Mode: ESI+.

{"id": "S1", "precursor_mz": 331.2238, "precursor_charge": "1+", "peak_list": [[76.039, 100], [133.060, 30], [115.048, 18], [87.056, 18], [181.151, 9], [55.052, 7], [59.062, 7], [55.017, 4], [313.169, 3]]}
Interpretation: Ion C16H31N2O5+, likely [M+H]+ of C16H30N2O5; structure open. Class: Carboxylic acids and derivatives. Estimated probability 0.96. RT 22.7 min.
Chance of each structure for C16H30N2O5 [M+H]+: CCCCCCCCCC(O)CC(=O)NCC(=O)NCC(=O)O (in silico) (0.20); none of these (0.80)
Peaks: 133.060 C4H9N2O3+; 87.056 C3H7N2O+; 76.039 C2H6NO2+

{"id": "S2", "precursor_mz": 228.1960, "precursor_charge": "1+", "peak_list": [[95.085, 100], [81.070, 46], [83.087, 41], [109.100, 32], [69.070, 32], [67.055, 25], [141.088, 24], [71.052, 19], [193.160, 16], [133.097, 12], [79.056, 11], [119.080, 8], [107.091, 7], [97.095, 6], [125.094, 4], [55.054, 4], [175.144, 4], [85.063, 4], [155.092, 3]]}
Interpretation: Ion formula C13H26NO2+; adduct and structure open. Estimated probability 1.00. RT 22.7 min.
Peaks: 109.100 C8H13+; 95.085 C7H11+; 83.087 C6H11+; 81.070 C6H9+; 69.070 C5H9+; 67.055 C5H7+; 55.054 C4H7+

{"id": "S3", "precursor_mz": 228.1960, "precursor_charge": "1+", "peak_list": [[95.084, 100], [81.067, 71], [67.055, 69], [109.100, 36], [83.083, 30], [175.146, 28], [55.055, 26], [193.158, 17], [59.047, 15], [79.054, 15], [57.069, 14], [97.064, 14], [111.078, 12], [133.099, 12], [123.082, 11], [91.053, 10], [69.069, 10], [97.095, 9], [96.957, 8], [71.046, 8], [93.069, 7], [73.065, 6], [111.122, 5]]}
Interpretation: Ion formula C13H26NO2+; adduct and structure open. Class: Fatty Acyls. Estimated probability 1.00. RT 22.9 min.
Peaks: 193.158 C13H21O+; 109.100 C8H13+; 97.064 C6H9O+; 95.084 C7H11+; 93.069 C7H9+; 91.053 C7H7+; 79.054 C6H7+; 73.065 C4H9O+; 69.069 C5H9+; 67.055 C5H7+; 57.069 C4H9+; 55.055 C4H7+

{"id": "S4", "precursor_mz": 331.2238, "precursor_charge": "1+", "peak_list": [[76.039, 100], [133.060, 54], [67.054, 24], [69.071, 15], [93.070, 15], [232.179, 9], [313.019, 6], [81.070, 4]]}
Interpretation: Ion C16H31N2O5+, likely [M+H]+ of C16H30N2O5; structure open. Class: Carboxylic acids and derivatives. Estimated probability 0.92. RT 23.0 min.
Chance of each structure for C16H30N2O5 [M+H]+: CCCCCCCCCC(O)CC(=O)NCC(=O)NCC(=O)O (in silico) (0.20); none of these (0.80)
Peaks: 133.060 C4H9N2O3+; 93.070 C7H9+; 81.070 C6H9+; 76.039 C2H6NO2+; 69.071 C5H9+; 67.054 C5H7+

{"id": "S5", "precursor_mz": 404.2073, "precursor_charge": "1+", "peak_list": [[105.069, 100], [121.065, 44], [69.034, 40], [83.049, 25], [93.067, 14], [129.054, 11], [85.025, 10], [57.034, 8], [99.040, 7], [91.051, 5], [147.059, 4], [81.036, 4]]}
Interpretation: Ion C22H30NO6+, likely [M+NH4]+ of C22H26O6; structure open. Estimated probability 0.96. RT 24.2 min.
Chance of each structure for C22H26O6 [M+NH4]+: Cc1ccc(C2OC3COC(c4ccc(C)cc4)OC3C(C(O)CO)O2)cc1 (0.47); Cc1ccc(C2OCC(C(O)C(O)C3COC(c4ccc(C)cc4)O3)O2)cc1 (0.09); Cc1ccccc1C1OC2COC(c3ccccc3C)OC2C(C(O)CO)O1 (0.04); Cc1ccc(C2OCC(C3OC(c4ccc(C)cc4)OC3C(O)CO)O2)cc1 (0.03); none of these (0.37)
Peaks: 129.054 C6H9O3+; 121.065 C8H9O+; 105.069 C8H9+; 83.049 C5H7O+; 69.034 C4H5O+; 57.034 C3H5O+

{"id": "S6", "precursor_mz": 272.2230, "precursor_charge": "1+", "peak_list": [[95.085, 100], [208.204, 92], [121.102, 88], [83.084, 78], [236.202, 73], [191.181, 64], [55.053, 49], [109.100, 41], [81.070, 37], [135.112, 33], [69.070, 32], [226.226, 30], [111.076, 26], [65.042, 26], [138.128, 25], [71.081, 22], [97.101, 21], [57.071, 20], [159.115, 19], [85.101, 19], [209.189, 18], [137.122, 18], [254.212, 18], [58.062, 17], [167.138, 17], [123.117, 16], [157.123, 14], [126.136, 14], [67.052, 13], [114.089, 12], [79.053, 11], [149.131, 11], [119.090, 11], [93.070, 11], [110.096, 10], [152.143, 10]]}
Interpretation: Ion C15H30NO3+, likely [M+H]+ of C15H29NO3; structure open. Estimated probability 0.97. RT 24.5 min.
Chance of each structure for C15H29NO3 [M+H]+: 15-amino-15-oxopentadecanoic acid, NC(=O)CCCCCCCCCCCCCC(=O)O (in silico) (0.13); none of these (0.87)
Peaks: 254.212 C15H28NO2+; 236.202 C15H26NO+; 209.189 C14H25O+; 208.204 C14H26N+; 159.115 C12H15+; 152.143 C10H18N+; 149.131 C11H17+; 138.128 C9H16N+; 123.117 C9H15+; 121.102 C9H13+; 110.096 C7H12N+; 109.100 C8H13+; 97.101 C7H13+; 95.085 C7H11+; 93.070 C7H9+; 85.101 C6H13+; 81.070 C6H9+; 79.053 C6H7+; 69.070 C5H9+; 57.071 C4H9+; 55.053 C4H7+

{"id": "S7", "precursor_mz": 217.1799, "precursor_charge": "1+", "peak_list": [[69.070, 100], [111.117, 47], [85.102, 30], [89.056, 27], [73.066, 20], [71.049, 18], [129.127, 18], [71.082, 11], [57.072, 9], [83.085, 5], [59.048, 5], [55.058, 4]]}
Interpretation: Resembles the [M+H]+ spectrum of 2-[2-(Hexyloxy)ethoxy]ethanol (CCCCCCOCCOCCO, m/z 191.1642); the precursor differs by +C2H2. Formula C12H24O3, [M+H]+. The formula is firmer than the structure. RT 24.8 min.
Peaks: 129.127 C8H17O+; 111.117 C8H15+; 85.102 C6H13+; 83.085 C6H11+; 71.049 C4H7O+; 69.070 C5H9+

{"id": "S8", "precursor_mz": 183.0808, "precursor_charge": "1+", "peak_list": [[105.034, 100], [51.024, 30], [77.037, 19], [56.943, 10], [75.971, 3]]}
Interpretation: Ion C13H11O+, likely [M+H]+ of C13H10O; structure open. Class: Benzene and substituted derivatives. Estimated probability 0.94. RT 25.0 min.
Chance of each structure for C13H10O [M+H]+: Benzophenone, O=C(c1ccccc1)c1ccccc1 (0.48); none of these (0.52)
Peaks: 105.034 C7H5O+; 77.037 C6H5+; 51.024 C4H3+

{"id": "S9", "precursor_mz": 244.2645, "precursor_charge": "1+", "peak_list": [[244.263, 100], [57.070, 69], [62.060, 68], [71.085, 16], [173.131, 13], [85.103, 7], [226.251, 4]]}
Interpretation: Ion C15H34NO+, likely [M+H]+ of C15H33NO; structure open. Estimated probability 0.98. RT 25.4 min.
Chance of each structure for C15H33NO [M+H]+: 2-(tridecan-2-ylamino)ethanol, CCCCCCCCCCCC(C)NCCO (0.16); none of these (0.84)
Peaks: 244.263 precursor; 226.251 C15H32N+; 71.085 C5H11+; 62.060 C2H8NO+; 57.070 C4H9+

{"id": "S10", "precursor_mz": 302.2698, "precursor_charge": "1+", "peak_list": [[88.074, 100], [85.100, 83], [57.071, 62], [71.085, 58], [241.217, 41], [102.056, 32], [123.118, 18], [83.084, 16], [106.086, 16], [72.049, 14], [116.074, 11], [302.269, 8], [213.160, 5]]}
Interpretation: Ion C17H36NO3+, likely [M+H]+ of C17H35NO3; structure open. Estimated probability 0.93. RT 25.6 min.
Peaks: 302.269 precursor; 106.086 C4H12NO2+; 88.074 C4H10NO+; 85.100 C6H13+; 83.084 C6H11+; 71.085 C5H11+

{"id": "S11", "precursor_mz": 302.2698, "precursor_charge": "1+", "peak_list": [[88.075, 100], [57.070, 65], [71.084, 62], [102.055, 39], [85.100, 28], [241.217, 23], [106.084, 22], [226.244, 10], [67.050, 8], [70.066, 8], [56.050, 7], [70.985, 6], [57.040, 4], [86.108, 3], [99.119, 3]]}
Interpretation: Ion C17H36NO3+, likely [M+H]+ of C17H35NO3; structure open. Estimated probability 0.95. RT 25.6 min.
Peaks: 241.217 C15H29O2+; 102.055 C4H8NO2+; 88.075 C4H10NO+; 85.100 C6H13+; 71.084 C5H11+; 57.070 C4H9+; 56.050 C3H6N+

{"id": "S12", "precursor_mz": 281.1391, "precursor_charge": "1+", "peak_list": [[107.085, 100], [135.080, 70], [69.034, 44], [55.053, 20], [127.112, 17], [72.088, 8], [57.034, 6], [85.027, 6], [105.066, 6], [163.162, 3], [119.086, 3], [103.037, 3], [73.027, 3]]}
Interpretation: Ion formula C15H21O5+; adduct and structure open. Estimated probability 1.00. RT 25.7 min.
Chance of each structure for C15H22O6 [M+H-H2O]+: Cc1ccc(C2OC(CO)C(O)C(C(O)CO)O2)cc1C (0.27); Cc1ccc(C2OCC(O)C(C(O)C(O)CO)O2)cc1C (0.09); Cc1ccc(C2OCC(O)C(C(O)C(O)CO)O2)c(C)c1 (0.07); none of these (0.57)
Peaks: 135.080 C9H11O+; 127.112 C8H15O+; 107.085 C8H11+; 69.034 C4H5O+; 57.034 C3H5O+; 55.053 C4H7+

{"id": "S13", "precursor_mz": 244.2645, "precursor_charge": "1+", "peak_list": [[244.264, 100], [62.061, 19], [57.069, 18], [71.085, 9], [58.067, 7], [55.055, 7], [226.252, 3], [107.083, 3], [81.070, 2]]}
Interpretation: Ion C15H34NO+, likely [M+H]+ of C15H33NO; structure open. Estimated probability 0.94. RT 25.8 min.
Chance of each structure for C15H33NO [M+H]+: 2-(tridecan-2-ylamino)ethanol, CCCCCCCCCCCC(C)NCCO (0.15); none of these (0.85)
Peaks: 244.264 precursor; 226.252 C15H32N+; 81.070 C6H9+; 71.085 C5H11+; 62.061 C2H8NO+; 57.069 C4H9+; 55.055 C4H7+

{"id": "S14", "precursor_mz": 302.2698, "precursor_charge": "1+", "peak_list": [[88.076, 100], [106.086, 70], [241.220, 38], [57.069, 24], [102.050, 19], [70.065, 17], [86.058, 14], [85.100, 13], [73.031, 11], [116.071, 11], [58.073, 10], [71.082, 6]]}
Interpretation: Ion C17H36NO3+, likely [M+H]+ of C17H35NO3; structure open. Class: Fatty Acyls. Estimated probability 0.95. RT 25.8 min.
Chance of each structure for C17H35NO3 [M+H]+: N,N-bis(2-hydroxyethyl)tridecanamide, CCCCCCCCCCCCC(=O)N(CCO)CCO (0.16); none of these (0.84)
Peaks: 116.071 C5H10NO2+; 106.086 C4H12NO2+; 88.076 C4H10NO+; 85.100 C6H13+; 70.065 C4H8N+; 57.069 C4H9+

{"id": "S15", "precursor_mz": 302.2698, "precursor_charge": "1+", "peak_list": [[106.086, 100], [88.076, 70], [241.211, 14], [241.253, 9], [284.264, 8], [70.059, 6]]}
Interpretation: Ion C17H36NO3+, likely [M+H]+ of C17H35NO3; structure open. Class: Fatty Acyls. Estimated probability 0.98. RT 26.2 min.
Chance of each structure for C17H35NO3 [M+H]+: N,N-bis(2-hydroxyethyl)tridecanamide, CCCCCCCCCCCCC(=O)N(CCO)CCO (0.48); 2-(2-hydroxyethylamino)ethyl tridecanoate, CCCCCCCCCCCCC(=O)OCCNCCO (0.06); none of these (0.46)
Peaks: 241.253 C16H33O+; 106.086 C4H12NO2+; 88.076 C4H10NO+

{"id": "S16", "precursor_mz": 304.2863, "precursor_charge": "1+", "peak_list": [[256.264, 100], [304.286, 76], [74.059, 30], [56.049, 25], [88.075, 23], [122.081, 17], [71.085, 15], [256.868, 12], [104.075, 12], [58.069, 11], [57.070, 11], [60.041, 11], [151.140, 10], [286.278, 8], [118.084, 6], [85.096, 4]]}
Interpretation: Ion formula C17H38NO3+; adduct and structure open. Class: Organonitrogen compounds. Estimated probability 0.98. RT 26.2 min.
Chance of each structure for C17H37NO3 [M+H]+: N,N-bis(2-hydroxyethyl)tridecan-1-amine oxide, CCCCCCCCCCCCC[N+]([O-])(CCO)CCO (0.52); none of these (0.48)
Peaks: 304.286 precursor; 256.264 C16H34NO+; 122.081 C4H12NO3+; 88.075 C4H10NO+; 74.059 C3H8NO+; 71.085 C5H11+; 57.070 C4H9+; 56.049 C3H6N+

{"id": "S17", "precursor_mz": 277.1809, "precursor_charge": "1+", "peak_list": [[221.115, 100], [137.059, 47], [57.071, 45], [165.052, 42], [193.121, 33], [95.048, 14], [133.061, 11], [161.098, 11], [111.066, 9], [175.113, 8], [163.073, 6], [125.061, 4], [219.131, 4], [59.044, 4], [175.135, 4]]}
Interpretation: Ion formula C17H25O3+; adduct and structure open. Estimated probability 0.98. RT 26.5 min.
Peaks: 221.115 C13H17O3+; 193.121 C12H17O2+; 137.059 C8H9O2+; 95.048 C6H7O+; 57.071 C4H9+

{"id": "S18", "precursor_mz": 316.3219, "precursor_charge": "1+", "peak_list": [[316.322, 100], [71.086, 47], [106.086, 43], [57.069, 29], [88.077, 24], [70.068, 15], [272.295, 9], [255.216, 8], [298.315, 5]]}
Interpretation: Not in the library, but it fragments like Lauryldiethanolamine (CCCCCCCCCCCCN(CCO)CCO) offset by +42.0470 = +C3H6. Likely C19H41NO2, observed as [M+H]+. Most simply C3H6 more (longer chain), position undetermined. The scaffold is a hypothesis. RT 26.5 min.
Peaks: 316.322 precursor; 272.295 C17H38NO+; 106.086 C4H12NO2+; 88.077 C4H10NO+; 71.086 C5H11+; 57.069 C4H9+

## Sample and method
Organism or sample type: Vibrio cholerae
Mass spectrometer: 6530A Q-TOF LC/MS
Run details: medium: Lysogeny Broth; strain: O1 El Tor A1552 smooth variant
Project: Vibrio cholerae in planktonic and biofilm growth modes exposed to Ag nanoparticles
Tags: vibrio cholerae, silver nanoparticles, planktonic, biofilm
Repository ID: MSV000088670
